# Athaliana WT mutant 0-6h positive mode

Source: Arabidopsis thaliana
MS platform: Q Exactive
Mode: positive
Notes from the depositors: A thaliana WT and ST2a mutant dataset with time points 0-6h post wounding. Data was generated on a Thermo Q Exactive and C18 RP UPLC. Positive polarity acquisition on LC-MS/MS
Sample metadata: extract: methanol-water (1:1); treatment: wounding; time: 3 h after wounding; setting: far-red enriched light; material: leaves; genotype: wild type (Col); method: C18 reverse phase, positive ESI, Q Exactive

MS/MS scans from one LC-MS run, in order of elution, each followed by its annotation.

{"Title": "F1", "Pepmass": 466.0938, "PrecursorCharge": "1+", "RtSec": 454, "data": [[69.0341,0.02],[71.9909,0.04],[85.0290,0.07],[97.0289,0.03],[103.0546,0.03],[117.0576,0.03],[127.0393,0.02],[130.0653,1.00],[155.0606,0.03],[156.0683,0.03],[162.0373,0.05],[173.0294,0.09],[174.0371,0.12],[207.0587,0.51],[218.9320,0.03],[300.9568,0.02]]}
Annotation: [M+NH4]+, C16H20N2O9S2, O=S(=O)(O)ON=C(Cc1c[nH]c2ccccc12)SC1OC(CO)C(O)C(O)C1O, Indolylmethyl glucosinolate [level 2].
Peak assignments: 207.0587: C10H11N2OS+; 173.0294: C3H9O8+; 162.0373: C9H8NS+; 155.0606: C10H7N2+; 130.0653: C9H8N+ indolylmethyl (quinolinium); 127.0393: C6H7O3+; 97.0289: C5H5O2+; 85.0290: C4H5O2+; 71.9909: C2H2NS+; 69.0341: C4H5O+

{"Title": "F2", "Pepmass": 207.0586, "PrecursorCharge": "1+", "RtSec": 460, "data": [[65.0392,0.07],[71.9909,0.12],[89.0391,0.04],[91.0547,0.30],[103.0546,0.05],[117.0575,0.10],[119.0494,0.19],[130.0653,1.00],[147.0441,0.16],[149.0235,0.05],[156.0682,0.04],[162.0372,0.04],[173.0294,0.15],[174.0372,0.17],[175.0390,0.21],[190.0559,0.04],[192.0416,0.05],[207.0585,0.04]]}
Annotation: Likely formula C10H10N2OS ([M+H]+, ion C10H11N2OS+).
Ranked candidates for C10H10N2OS [M+H]+: N-hydroxy-2-(1H-indol-3-yl)ethanethioamide, ON=C(S)Cc1c[nH]c2ccccc12 0.44; not listed 0.56
Peak assignments: 207.0585: C10H11N2OS+ precursor; 173.0294: C10H7NS+•; 130.0653: C9H8N+; 119.0494: C8H7O+; 103.0546: C8H7+; 91.0547: C7H7+; 71.9909: C2H2NS+; 65.0392: C5H5+

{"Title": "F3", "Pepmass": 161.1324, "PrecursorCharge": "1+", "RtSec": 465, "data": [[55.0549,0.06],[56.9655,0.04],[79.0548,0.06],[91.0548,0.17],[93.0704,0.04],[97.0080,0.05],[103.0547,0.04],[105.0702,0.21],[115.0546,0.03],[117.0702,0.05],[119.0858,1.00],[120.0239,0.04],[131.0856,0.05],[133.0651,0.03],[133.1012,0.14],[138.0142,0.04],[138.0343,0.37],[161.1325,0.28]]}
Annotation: Ion formula C12H17+; adduct and structure open.
Peak assignments: 161.1325: C12H17+ precursor; 133.1012: C10H13+; 131.0856: C10H11+; 119.0858: C9H11+; 117.0702: C9H9+; 105.0702: C8H9+; 91.0548: C7H7+; 79.0548: C6H7+; 55.0549: C4H7+

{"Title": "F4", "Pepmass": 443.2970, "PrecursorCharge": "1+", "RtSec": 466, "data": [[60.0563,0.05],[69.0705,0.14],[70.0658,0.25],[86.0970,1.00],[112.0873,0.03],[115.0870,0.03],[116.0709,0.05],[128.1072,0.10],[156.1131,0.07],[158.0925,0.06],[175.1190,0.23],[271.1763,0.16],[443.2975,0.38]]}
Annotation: Likely formula C20H38N6O5 ([M+H]+, ion C20H39N6O5+).
Ranked candidates for C20H38N6O5 [M+H]+: Leupeptin acid, CC(=O)NC(CC(C)C)C(=O)NC(CC(C)C)C(=O)NC(CCCN=C(N)N)C(=O)O 0.30; not listed 0.70
Peak assignments: 443.2975: C20H39N6O5+ precursor; 271.1763: C12H23N4O3+; 175.1190: C6H15N4O2+; 158.0925: C6H12N3O2+; 156.1131: C7H14N3O+; 128.1072: C7H14NO+; 116.0709: C5H10NO2+; 86.0970: C5H12N+; 70.0658: C4H8N+; 69.0705: C5H9+

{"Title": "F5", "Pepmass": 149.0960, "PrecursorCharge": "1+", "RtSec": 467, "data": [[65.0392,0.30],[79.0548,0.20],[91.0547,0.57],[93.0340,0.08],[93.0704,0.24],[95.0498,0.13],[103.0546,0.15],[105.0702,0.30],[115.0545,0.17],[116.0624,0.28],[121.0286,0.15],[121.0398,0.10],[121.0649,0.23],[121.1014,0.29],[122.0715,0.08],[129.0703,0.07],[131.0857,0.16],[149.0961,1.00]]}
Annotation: Ion formula C10H13O+; adduct and structure open.
Peak assignments: 149.0961: C10H13O+ precursor; 131.0857: C10H11+; 121.1014: C9H13+; 121.0649: C8H9O+; 116.0624: C9H8+•; 115.0545: C9H7+; 105.0702: C8H9+; 103.0546: C8H7+; 95.0498: C6H7O+; 93.0704: C7H9+; 93.0340: C6H5O+; 91.0547: C7H7+; 79.0548: C6H7+; 65.0392: C5H5+

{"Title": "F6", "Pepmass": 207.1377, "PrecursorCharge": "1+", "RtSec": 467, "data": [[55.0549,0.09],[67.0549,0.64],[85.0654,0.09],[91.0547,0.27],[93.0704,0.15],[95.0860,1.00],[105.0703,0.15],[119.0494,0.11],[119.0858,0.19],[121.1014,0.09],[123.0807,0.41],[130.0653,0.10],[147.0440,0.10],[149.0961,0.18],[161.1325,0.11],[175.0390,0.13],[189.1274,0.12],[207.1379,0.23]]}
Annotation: Ion formula C13H19O2+; adduct and structure open.
Peak assignments: 207.1379: C13H19O2+ precursor; 189.1274: C13H17O+; 161.1325: C12H17+; 149.0961: C10H13O+; 123.0807: C8H11O+; 121.1014: C9H13+; 119.0858: C9H11+; 119.0494: C8H7O+; 105.0703: C8H9+; 95.0860: C7H11+; 93.0704: C7H9+; 91.0547: C7H7+; 85.0654: C5H9O+; 67.0549: C5H7+; 55.0549: C4H7+

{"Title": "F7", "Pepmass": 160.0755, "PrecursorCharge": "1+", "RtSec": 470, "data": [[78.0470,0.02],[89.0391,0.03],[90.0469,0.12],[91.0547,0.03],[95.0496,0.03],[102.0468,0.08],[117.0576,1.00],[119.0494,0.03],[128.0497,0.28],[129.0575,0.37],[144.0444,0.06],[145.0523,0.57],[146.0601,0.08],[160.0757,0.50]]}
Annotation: Ion formula C10H10NO+; adduct and structure open.
Peak assignments: 160.0757: C10H10NO+ precursor; 146.0601: C9H8NO+; 145.0523: C9H7NO+•; 144.0444: C9H6NO+; 129.0575: C9H7N+•; 128.0497: C9H6N+; 117.0576: C8H7N+•; 90.0469: C7H6+•

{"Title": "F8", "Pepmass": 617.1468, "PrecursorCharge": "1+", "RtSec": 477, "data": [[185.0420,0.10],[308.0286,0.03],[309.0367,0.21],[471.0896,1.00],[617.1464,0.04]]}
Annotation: Kaempferol-3-O-glucoside-7-O-rhamnoside, CC1OC(Oc2cc(O)c3c(=O)c(OC4OC(CO)C(O)C(O)C4O)c(-c4ccc(O)cc4)oc3c2)C(O)C(O)C1O or a close isomer (C27H30O15, [M+Na]+).
Ranked candidates for C27H30O15 [M+Na]+: Kaempferol-3-O-glucoside-7-O-rhamnoside, CC1OC(Oc2cc(O)c3c(=O)c(OC4OC(CO)C(O)C(O)C4O)c(-c4ccc(O)cc4)oc3c2)C(O)C(O)C1O 0.31; kaempferol 3-O-rhamnoside-7-O-glucoside, CC1OC(Oc2c(-c3ccc(O)cc3)oc3cc(OC4OC(CO)C(O)C(O)C4O)cc(O)c3c2=O)C(O)C(O)C1O 0.11; CC1OC(Oc2cc(O)cc3oc(-c4ccc(O)cc4)c(OC4OC(CO)C(O)C(O)C4O)c(=O)c23)C(O)C(O)C1O 0.03; not listed 0.55
Peak assignments: 617.1464: C27H30NaO15+ precursor; 471.0896: C21H20NaO11+; 185.0420: C6H10NaO5+

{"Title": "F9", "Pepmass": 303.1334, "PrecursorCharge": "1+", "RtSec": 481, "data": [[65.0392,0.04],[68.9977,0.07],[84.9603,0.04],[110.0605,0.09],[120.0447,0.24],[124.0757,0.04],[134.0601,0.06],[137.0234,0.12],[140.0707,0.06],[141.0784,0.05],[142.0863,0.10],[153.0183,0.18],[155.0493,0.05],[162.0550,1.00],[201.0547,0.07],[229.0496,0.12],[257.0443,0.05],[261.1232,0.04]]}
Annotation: Level 4: C16H18N2O4 | [M+H]+.
Peak assignments: 261.1232: C14H17N2O3+; 229.0496: C13H9O4+; 201.0547: C12H9O3+; 162.0550: C9H8NO2+; 155.0493: C11H7O+; 153.0183: C7H5O4+; 142.0863: C7H12NO2+; 140.0707: C7H10NO2+; 137.0234: C7H5O3+; 134.0601: C8H8NO+; 120.0447: C7H6NO+; 110.0605: C6H8NO+; 68.9977: C3HO2+; 65.0392: C5H5+

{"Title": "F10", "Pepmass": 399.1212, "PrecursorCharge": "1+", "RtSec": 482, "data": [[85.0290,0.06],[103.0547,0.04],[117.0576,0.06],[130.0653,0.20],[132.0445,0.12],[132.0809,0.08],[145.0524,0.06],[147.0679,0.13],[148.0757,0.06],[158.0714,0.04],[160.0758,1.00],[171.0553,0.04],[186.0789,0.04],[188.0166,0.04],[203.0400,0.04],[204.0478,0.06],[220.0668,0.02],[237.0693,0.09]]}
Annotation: Likely formula C17H22N2O7S ([M+H]+, ion C17H23N2O7S+).
Ranked candidates for C17H22N2O7S [M+H]+: COc1cccc2[nH]cc(CC(=NO)SC3OC(CO)C(O)C(O)C3O)c12 0.43; COc1cccc2[nH]cc(CC(S)=NOC3OC(CO)C(O)C(O)C3O)c12 (in silico) 0.04; not listed 0.53
Peak assignments: 237.0693: C11H13N2O2S+; 204.0478: C11H10NOS+; 171.0553: C10H7N2O+; 160.0758: C10H10NO+; 148.0757: C9H10NO+; 147.0679: C9H9NO+•; 132.0809: C9H10N+; 132.0445: C8H6NO+; 130.0653: C9H8N+; 103.0547: C8H7+; 85.0290: C4H5O2+

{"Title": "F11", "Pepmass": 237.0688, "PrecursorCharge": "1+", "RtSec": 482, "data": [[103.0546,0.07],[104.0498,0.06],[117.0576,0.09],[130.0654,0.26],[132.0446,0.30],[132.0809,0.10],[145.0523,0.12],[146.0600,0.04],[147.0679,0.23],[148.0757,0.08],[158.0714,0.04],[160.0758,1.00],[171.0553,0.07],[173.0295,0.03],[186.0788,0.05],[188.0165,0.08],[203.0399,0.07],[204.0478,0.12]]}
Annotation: Likely formula C11H12N2O2S ([M+H]+, ion C11H13N2O2S+). Likely class: Indoles and derivatives.
Peak assignments: 188.0165: C10H6NOS+; 171.0553: C10H7N2O+; 160.0758: C10H10NO+; 148.0757: C9H10NO+; 147.0679: C9H9NO+•; 146.0600: C9H8NO+; 145.0523: C9H7NO+•; 132.0809: C9H10N+; 132.0446: C8H6NO+; 130.0654: C9H8N+; 104.0498: C7H6N+; 103.0546: C8H7+

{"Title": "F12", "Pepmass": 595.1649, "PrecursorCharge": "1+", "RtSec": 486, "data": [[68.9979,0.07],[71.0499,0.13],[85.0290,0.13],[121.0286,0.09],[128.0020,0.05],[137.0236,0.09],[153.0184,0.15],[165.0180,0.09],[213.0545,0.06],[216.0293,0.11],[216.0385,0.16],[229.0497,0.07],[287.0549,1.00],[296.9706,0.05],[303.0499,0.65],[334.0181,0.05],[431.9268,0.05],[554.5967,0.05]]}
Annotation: Ion formula C27H31O15+; adduct and structure open. Likely class: Flavonoids.
Peak assignments: 303.0499: C15H11O7+; 287.0549: C15H11O6+; 229.0497: C13H9O4+; 213.0545: C13H9O3+; 165.0180: C8H5O4+; 153.0184: C7H5O4+; 137.0236: C7H5O3+; 121.0286: C7H5O2+; 85.0290: C4H5O2+; 71.0499: C4H7O+; 68.9979: C3HO2+

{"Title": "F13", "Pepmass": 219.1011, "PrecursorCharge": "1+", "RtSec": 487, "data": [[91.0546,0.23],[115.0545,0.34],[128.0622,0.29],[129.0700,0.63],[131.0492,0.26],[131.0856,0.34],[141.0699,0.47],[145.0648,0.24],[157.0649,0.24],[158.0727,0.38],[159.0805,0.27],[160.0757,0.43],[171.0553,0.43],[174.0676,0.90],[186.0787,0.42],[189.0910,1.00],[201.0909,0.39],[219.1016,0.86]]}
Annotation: Ion formula C13H15O3+; adduct and structure open.
Peak assignments: 219.1016: C13H15O3+ precursor; 201.0909: C13H13O2+; 189.0910: C12H13O2+; 174.0676: C11H10O2+•; 159.0805: C11H11O+; 158.0727: C11H10O+•; 157.0649: C11H9O+; 145.0648: C10H9O+; 141.0699: C11H9+; 131.0856: C10H11+; 131.0492: C9H7O+; 129.0700: C10H9+; 128.0622: C10H8+•; 115.0545: C9H7+; 91.0546: C7H7+

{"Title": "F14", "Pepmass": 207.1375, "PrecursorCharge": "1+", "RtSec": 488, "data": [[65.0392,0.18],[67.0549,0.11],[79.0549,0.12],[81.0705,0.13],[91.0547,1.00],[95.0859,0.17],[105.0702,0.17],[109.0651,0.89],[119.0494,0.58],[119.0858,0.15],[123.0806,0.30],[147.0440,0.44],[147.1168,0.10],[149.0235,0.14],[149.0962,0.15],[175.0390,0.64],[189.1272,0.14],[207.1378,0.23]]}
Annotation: Ion formula C13H19O2+; adduct and structure open.
Peak assignments: 207.1378: C13H19O2+ precursor; 189.1272: C13H17O+; 149.0962: C10H13O+; 147.1168: C11H15+; 123.0806: C8H11O+; 119.0858: C9H11+; 119.0494: C8H7O+; 109.0651: C7H9O+; 105.0702: C8H9+; 95.0859: C7H11+; 91.0547: C7H7+; 81.0705: C6H9+; 79.0549: C6H7+; 67.0549: C5H7+; 65.0392: C5H5+

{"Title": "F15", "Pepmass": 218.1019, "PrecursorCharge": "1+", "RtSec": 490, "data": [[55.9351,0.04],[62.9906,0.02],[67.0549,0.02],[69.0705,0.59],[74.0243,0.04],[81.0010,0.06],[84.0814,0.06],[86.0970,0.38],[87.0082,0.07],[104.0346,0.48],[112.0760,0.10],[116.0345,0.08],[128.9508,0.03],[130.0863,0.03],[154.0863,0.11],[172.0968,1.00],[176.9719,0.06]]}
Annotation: Likely formula C9H15NO5 ([M+H]+, ion C9H16NO5+). Likely class: Carboxylic acids and derivatives.
Ranked candidates for C9H15NO5 [M+H]+: 2-[(2-carboxyacetyl)amino]-3-methylpentanoic acid, CCC(C)C(NC(=O)CC(=O)O)C(=O)O (in silico) 0.19; not listed 0.81
Peak assignments: 172.0968: C8H14NO3+; 154.0863: C8H12NO2+; 116.0345: C4H6NO3+; 112.0760: C6H10NO+; 104.0346: C3H6NO3+; 87.0082: C3H3O3+; 86.0970: C5H12N+; 84.0814: C5H10N+; 74.0243: C2H4NO2+; 69.0705: C5H9+

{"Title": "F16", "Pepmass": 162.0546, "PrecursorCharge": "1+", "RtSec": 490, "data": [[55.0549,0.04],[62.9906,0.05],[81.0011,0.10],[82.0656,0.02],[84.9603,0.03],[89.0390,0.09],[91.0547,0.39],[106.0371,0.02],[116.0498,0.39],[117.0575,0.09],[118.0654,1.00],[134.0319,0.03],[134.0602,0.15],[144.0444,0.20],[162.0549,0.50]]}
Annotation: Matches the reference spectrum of Indole-3-carboxylic acid. Formula C9H7NO2, ion [M+H]+, structure O=C(O)c1c[nH]c2ccccc12. Compound class: Organoheterocyclic compounds / Indoles and derivatives.
Peak assignments: 162.0549: C9H8NO2+ precursor; 144.0444: C9H6NO+; 134.0602: C8H8NO+; 118.0654: C8H8N+; 116.0498: C8H6N+; 91.0547: C7H7+; 89.0390: C7H5+

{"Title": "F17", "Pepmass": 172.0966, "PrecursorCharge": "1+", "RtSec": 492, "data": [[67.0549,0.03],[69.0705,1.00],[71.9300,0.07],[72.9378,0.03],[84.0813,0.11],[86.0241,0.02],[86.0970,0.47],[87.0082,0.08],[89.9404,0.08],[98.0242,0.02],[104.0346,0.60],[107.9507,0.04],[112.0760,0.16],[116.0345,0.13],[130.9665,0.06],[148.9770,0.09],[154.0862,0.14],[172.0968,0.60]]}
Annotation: Ion formula C8H14NO3+; adduct and structure open. May be an in-source fragment.
Peak assignments: 172.0968: C8H14NO3+ precursor; 154.0862: C8H12NO2+; 116.0345: C4H6NO3+; 112.0760: C6H10NO+; 104.0346: C3H6NO3+; 87.0082: C3H3O3+; 86.0970: C5H12N+; 84.0813: C5H10N+; 69.0705: C5H9+

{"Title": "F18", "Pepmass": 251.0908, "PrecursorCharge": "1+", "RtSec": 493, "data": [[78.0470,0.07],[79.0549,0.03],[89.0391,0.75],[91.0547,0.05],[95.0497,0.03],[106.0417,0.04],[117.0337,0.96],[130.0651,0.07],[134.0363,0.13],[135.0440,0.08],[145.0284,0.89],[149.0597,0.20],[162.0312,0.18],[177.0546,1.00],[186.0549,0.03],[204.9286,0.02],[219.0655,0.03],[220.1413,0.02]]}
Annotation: Likely formula C13H14O5 ([M+H]+, ion C13H15O5+). Likely class: Cinnamic acids and derivatives.
Ranked candidates for C13H14O5 [M+H]+: COC(=O)C=Cc1ccc(OC(C)=O)c(OC)c1 0.06; 2-oxopropyl 3-(4-hydroxy-3-methoxyphenyl)prop-2-enoate, COc1cc(C=CC(=O)OCC(C)=O)ccc1O 0.04; COc1cc(C=CC(=O)OCC2CO2)ccc1O 0.04; not listed 0.86
Peak assignments: 177.0546: C10H9O3+; 162.0312: C9H6O3+•; 149.0597: C9H9O2+; 145.0284: C9H5O2+; 135.0440: C8H7O2+; 134.0363: C8H6O2+•; 117.0337: C8H5O+; 91.0547: C7H7+; 89.0391: C7H5+

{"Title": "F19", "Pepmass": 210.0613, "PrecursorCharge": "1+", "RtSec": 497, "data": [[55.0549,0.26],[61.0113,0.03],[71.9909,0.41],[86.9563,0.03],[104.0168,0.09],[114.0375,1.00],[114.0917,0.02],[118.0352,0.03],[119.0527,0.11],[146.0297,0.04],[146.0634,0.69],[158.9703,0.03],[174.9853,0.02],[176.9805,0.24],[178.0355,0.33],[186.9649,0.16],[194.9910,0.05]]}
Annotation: Likely formula C7H15NO2S2 ([M+H]+, ion C7H16NO2S2+).
Peak assignments: 178.0355: C6H12NOS2+; 146.0634: C6H12NOS+; 119.0527: C5H11OS+; 114.0375: C5H8NS+; 104.0168: C3H6NOS+; 71.9909: C2H2NS+; 55.0549: C4H7+

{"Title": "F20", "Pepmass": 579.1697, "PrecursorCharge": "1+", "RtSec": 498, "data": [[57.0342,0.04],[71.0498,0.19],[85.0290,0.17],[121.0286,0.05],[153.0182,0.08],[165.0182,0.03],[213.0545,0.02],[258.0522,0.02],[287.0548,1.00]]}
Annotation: Putatively Kaempferitrin (C27H30O14, [M+H]+): CC1OC(Oc2cc(O)c3c(=O)c(OC4OC(C)C(O)C(O)C4O)c(-c4ccc(O)cc4)oc3c2)C(O)C(O)C1O A positional isomer or stereoisomer could give the same spectrum.
Peak assignments: 165.0182: C8H5O4+; 153.0182: C7H5O4+; 121.0286: C7H5O2+; 85.0290: C4H5O2+; 71.0498: C4H7O+; 57.0342: C3H5O+

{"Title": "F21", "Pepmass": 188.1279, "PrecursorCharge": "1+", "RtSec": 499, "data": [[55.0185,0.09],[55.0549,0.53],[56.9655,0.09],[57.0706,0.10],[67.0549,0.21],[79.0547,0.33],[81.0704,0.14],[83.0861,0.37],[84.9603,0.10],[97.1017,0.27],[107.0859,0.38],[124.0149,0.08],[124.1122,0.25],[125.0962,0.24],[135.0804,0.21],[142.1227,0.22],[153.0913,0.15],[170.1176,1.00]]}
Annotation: Likely formula C9H17NO3 ([M+H]+, ion C9H18NO3+). Likely class: Fatty Acyls.
Ranked candidates for C9H17NO3 [M+H]+: 9-amino-9-oxononanoic acid, NC(=O)CCCCCCCC(=O)O 0.41; not listed 0.59
Peak assignments: 170.1176: C9H16NO2+; 153.0913: C9H13O2+; 142.1227: C8H16NO+; 135.0804: C9H11O+; 125.0962: C8H13O+; 124.1122: C8H14N+; 107.0859: C8H11+; 97.1017: C7H13+; 83.0861: C6H11+; 81.0704: C6H9+; 79.0547: C6H7+; 67.0549: C5H7+; 57.0706: C4H9+; 55.0549: C4H7+; 55.0185: C3H3O+

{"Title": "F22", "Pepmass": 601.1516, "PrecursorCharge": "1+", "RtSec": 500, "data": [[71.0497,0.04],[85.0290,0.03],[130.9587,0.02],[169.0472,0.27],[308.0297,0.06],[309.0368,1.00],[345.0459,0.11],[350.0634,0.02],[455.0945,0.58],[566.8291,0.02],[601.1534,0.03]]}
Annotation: Kaempferitrin, CC1OC(Oc2cc(O)c3c(=O)c(OC4OC(C)C(O)C(O)C4O)c(-c4ccc(O)cc4)oc3c2)C(O)C(O)C1O or a close isomer (C27H30O14, [M+Na]+). Likely class: Flavonoids.
Ranked candidates for C27H30O14 [M+Na]+: Kaempferitrin, CC1OC(Oc2cc(O)c3c(=O)c(OC4OC(C)C(O)C(O)C4O)c(-c4ccc(O)cc4)oc3c2)C(O)C(O)C1O 0.38; CC(O)C1OC(Oc2c(-c3ccc(O)cc3)oc3cc(OC4OC(C)C(O)C(O)C4O)cc(O)c3c2=O)C(O)C1O 0.04; not listed 0.58
Peak assignments: 601.1534: C27H30NaO14+ precursor; 345.0459: C13H13O11+; 309.0368: C15H10NaO6+; 169.0472: C6H10NaO4+; 71.0497: C4H7O+

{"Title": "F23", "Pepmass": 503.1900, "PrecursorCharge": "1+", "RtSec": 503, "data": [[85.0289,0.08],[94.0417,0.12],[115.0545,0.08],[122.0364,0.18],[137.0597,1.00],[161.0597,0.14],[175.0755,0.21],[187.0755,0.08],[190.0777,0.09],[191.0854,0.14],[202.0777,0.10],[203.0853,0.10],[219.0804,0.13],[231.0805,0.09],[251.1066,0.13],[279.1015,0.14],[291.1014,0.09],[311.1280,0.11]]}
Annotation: Ion formula C26H31O10+; adduct and structure open.
Peak assignments: 311.1280: C19H19O4+; 279.1015: C18H15O3+; 251.1066: C17H15O2+; 231.0805: C17H11O+; 219.0804: C16H11O+; 203.0853: C16H11+; 191.0854: C15H11+; 187.0755: C12H11O2+; 175.0755: C11H11O2+; 161.0597: C10H9O2+; 137.0597: C8H9O2+; 122.0364: C7H6O2+•; 115.0545: C9H7+; 94.0417: C6H6O+•; 85.0289: C4H5O2+

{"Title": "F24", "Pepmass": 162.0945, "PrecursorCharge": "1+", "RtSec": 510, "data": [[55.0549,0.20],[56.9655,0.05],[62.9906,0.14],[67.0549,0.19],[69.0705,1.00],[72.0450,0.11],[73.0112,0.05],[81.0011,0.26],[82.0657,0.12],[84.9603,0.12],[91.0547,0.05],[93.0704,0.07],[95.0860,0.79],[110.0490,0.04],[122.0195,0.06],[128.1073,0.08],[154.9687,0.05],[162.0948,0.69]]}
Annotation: Likely formula C7H15NOS ([M+H]+, ion C7H16NOS+).
Peak assignments: 162.0948: C7H16NOS+ precursor; 128.1073: C7H14NO+; 95.0860: C7H11+; 93.0704: C7H9+; 82.0657: C5H8N+; 73.0112: C3H5S+; 72.0450: C3H6NO+; 69.0705: C5H9+; 67.0549: C5H7+; 62.9906: CH3OS+; 55.0549: C4H7+

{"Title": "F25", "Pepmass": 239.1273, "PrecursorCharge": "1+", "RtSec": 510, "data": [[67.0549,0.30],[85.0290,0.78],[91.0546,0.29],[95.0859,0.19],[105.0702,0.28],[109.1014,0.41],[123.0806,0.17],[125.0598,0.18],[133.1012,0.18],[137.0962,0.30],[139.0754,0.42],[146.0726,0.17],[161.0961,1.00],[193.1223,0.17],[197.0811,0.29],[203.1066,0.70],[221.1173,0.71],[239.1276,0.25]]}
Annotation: Likely formula C13H18O4 ([M+H]+, ion C13H19O4+).
Peak assignments: 239.1276: C13H19O4+ precursor; 221.1173: C13H17O3+; 203.1066: C13H15O2+; 197.0811: C10H13O4+; 193.1223: C12H17O2+; 161.0961: C11H13O+; 146.0726: C10H10O+•; 139.0754: C8H11O2+; 137.0962: C9H13O+; 133.1012: C10H13+; 125.0598: C7H9O2+; 123.0806: C8H11O+; 109.1014: C8H13+; 105.0702: C8H9+; 95.0859: C7H11+; 91.0546: C7H7+; 85.0290: C4H5O2+; 67.0549: C5H7+

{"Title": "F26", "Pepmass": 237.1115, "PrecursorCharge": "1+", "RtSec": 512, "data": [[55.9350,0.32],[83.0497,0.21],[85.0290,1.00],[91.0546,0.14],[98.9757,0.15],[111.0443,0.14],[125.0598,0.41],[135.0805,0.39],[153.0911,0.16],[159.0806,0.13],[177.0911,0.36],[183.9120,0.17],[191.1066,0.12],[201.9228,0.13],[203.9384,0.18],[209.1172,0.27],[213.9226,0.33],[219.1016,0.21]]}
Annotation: Ion formula C13H17O4+; adduct and structure open.
Peak assignments: 219.1016: C13H15O3+; 209.1172: C12H17O3+; 191.1066: C12H15O2+; 177.0911: C11H13O2+; 159.0806: C11H11O+; 153.0911: C9H13O2+; 135.0805: C9H11O+; 125.0598: C7H9O2+; 111.0443: C6H7O2+; 91.0546: C7H7+; 85.0290: C4H5O2+; 83.0497: C5H7O+

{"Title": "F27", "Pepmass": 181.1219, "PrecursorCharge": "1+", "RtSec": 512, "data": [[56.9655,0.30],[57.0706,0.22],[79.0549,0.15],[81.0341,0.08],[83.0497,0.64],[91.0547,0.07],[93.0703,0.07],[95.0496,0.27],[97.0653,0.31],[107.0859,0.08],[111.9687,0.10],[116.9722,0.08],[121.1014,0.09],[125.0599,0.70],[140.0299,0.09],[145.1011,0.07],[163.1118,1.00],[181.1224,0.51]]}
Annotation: Ion formula C11H17O2+; adduct and structure open.
Peak assignments: 181.1224: C11H17O2+ precursor; 163.1118: C11H15O+; 145.1011: C11H13+; 125.0599: C7H9O2+; 121.1014: C9H13+; 107.0859: C8H11+; 97.0653: C6H9O+; 95.0496: C6H7O+; 93.0703: C7H9+; 91.0547: C7H7+; 83.0497: C5H7O+; 81.0341: C5H5O+; 79.0549: C6H7+; 57.0706: C4H9+

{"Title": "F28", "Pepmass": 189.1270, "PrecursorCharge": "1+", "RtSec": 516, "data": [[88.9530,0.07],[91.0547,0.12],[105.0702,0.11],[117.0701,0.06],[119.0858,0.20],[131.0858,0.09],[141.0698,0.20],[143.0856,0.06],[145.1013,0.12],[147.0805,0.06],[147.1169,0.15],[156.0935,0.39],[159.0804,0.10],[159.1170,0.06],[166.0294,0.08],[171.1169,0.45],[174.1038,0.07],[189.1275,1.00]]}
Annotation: Ion formula C13H17O+; adduct and structure open.
Peak assignments: 189.1275: C13H17O+ precursor; 174.1038: C12H14O+•; 171.1169: C13H15+; 159.1170: C12H15+; 159.0804: C11H11O+; 156.0935: C12H12+•; 147.1169: C11H15+; 147.0805: C10H11O+; 145.1013: C11H13+; 143.0856: C11H11+; 141.0698: C11H9+; 131.0858: C10H11+; 119.0858: C9H11+; 117.0701: C9H9+; 105.0702: C8H9+; 91.0547: C7H7+

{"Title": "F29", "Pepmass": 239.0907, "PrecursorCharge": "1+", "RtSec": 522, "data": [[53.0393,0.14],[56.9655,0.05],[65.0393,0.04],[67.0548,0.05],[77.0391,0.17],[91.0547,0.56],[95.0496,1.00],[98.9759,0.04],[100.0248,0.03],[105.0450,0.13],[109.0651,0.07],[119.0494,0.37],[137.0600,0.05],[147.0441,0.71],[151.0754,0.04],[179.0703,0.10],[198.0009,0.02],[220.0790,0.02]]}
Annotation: Likely formula C12H14O5 ([M+H]+, ion C12H15O5+).
Peak assignments: 179.0703: C10H11O3+; 147.0441: C9H7O2+; 137.0600: C8H9O2+; 119.0494: C8H7O+; 109.0651: C7H9O+; 95.0496: C6H7O+; 91.0547: C7H7+; 77.0391: C6H5+; 67.0548: C5H7+; 53.0393: C4H5+
